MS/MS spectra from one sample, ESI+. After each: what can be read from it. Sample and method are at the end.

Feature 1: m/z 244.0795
70.0655 (6, C4H8N+), 72.0811 (4, C4H10N+), 84.0446 (3, C4H6NO+), 84.0809 (7, C5H10N+), 86.0966 (2, C5H12N+), 104.1072 (44, C5H14NO+), 105.1106 (3), 112.0508 (36), 116.0710 (6, C5H10NO2+), 118.0865 (2), 124.0373 (2, C4H7NNaO2+), 143.0319 (3, C4H8NaO4+), 163.9691 (2), 179.9911 (2), 181.9799 (15), 199.9909 (15), 203.0534 (4, C6H12NaO6+ (C2H3N lost)), 204.0185 (2), 226.0689 (17, C8H13NNaO5+ (H2O lost)), 227.0726 (2), 227.1029 (4), 244.0795 (100, C8H15NNaO6+ (precursor))
Assignment: C8H15NNaO6+; most likely C8H15NO6 as [M+Na]+. No structure assigned. Class: Organooxygen compounds. It comes off at 16 s.
Structure candidates for C8H15NO6 [M+Na]+, most likely first: N-Acetyl-D-Mannosamine, CC(=O)NC(C=O)C(O)C(O)C(O)CO: 0.26; N-acetylglucosamine, CC(=O)NC1C(O)OC(CO)C(O)C1O: 0.22; other: 0.52

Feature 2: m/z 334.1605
60.0449 (24, C2H6NO+), 70.0655 (26, C4H8N+), 72.0811 (73, C4H10N+), 74.0604 (38, C3H8NO+), 84.0446 (21, C4H6NO+), 84.0810 (17, C5H10N+), 86.0966 (100, C5H12N+), 87.0555 (17, C3H7N2O+), 104.0531 (24), 118.0866 (30, C5H12NO2+), 126.0554 (22, C6H8NO2+), 129.0663 (21, C5H9N2O2+), 141.0665 (18, C6H9N2O2+), 150.0589 (21), 154.0502 (16, C7H8NO3+), 171.0767 (45, C7H11N2O3+), 173.1290 (77, C8H17N2O2+), 187.1447 (25, C9H19N2O2+), 189.0876 (71, C7H13N2O4+), 201.1242 (47, C9H17N2O3+), 217.0823 (64, C8H13N2O5+), 290.1603 (34)
Assignment: C13H24N3O7+; most likely C13H23N3O7 as [M+H]+. No structure assigned. It comes off at 27 s.
Structure candidates for C13H23N3O7 [M+H]+, most likely first: Ser-Glu-Val, CC(C)C(NC(=O)C(CCC(=O)O)NC(=O)C(N)CO)C(=O)O: 0.11; Glu-Val-Ser, CC(C)C(NC(=O)C(N)CCC(=O)O)C(=O)NC(CO)C(=O)O: 0.03; other: 0.86

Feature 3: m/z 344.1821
70.0654 (45, C4H8N+), 72.0811 (100, C4H10N+), 73.0844 (4), 84.0445 (8, C4H6NO+), 84.0809 (4), 86.0965 (41, C5H12N+), 102.0551 (16, C4H8NO2+), 116.0709 (96, C5H10NO2+), 117.0742 (6), 118.0865 (20, C5H12NO2+), 129.1026 (4, C6H13N2O+), 133.0612 (4, C4H9N2O3+), 181.0974 (19, C9H13N2O2+), 183.1132 (4, C9H15N2O2+), 185.1653 (26, C10H21N2O+), 201.1240 (40, C9H17N2O3+), 202.1277 (4), 209.0926 (16, C10H13N2O3+), 213.1602 (11, C11H21N2O2+), 215.1391 (4, C10H19N2O3+), 227.1028 (10, C10H15N2O4+), 229.1184 (26, C10H17N2O4+)
Assignment: C15H26N3O6+; most likely C15H25N3O6 as [M+H]+. No structure assigned. Class: Carboxylic acids and derivatives. It comes off at 33 s.
Structure candidates for C15H25N3O6 [M+H]+, most likely first: Val-Glu-Pro, CC(C)C(N)C(=O)NC(CCC(=O)O)C(=O)N1CCCC1C(=O)O: 0.38; Glu-Val-Pro, CC(C)C(NC(=O)C(N)CCC(=O)O)C(=O)N1CCCC1C(=O)O: 0.11; other: 0.51

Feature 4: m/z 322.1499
60.0812 (2, C3H10N+), 70.0655 (2, C4H8N+), 72.0811 (4, C4H10N+), 73.0287 (3, C3H5O2+), 84.0446 (2, C4H6NO+), 84.0809 (2, C5H10N+), 86.0966 (6, C5H12N+), 104.0530 (2), 110.0715 (2), 112.0508 (4), 132.1023 (2, C6H14NO2+), 148.1336 (9, C7H18NO2+), 150.0589 (2), 155.0342 (2, C7H7O4+), 190.1444 (2, C9H20NO3+), 218.1390 (11, C10H20NO4+), 232.1546 (16, C11H22NO4+ (C2H2O4 lost)), 233.1582 (2), 260.1495 (5, C12H22NO5+ (CH2O3 lost)), 262.1288 (6, C11H20NO6+ (C2H4O2 lost)), 304.1395 (2, C13H22NO7+ (H2O lost)), 322.1500 (100, C13H24NO8+ (precursor))
Assignment: Ion formula C13H24NO8+; adduct and structure open. Class: Carboxylic acids and derivatives. It comes off at 25 s.
Structure candidates for C13H24NO8 [M]+, most likely first: C[N+](C)(C)CCOCCOC(=O)CC(O)(CC(=O)O)C(=O)O (in silico): 0.22; C[N+](C)(C)CCOCCOC(=O)C(O)(CC(=O)O)CC(=O)O (in silico): 0.03; other: 0.75

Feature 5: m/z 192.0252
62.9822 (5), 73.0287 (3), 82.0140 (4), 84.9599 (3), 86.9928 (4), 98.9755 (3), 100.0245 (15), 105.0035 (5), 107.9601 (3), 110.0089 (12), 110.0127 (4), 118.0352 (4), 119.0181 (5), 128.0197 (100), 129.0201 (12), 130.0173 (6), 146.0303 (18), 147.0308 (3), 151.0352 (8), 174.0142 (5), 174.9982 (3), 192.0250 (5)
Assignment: Unknown. It comes off at 17 s.

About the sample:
Sample origin: Mus musculus
Acquired on: Q-Exactive
Material: feces
Genotype: Apoe knockout
Study: ApoEKO IHC mousegut
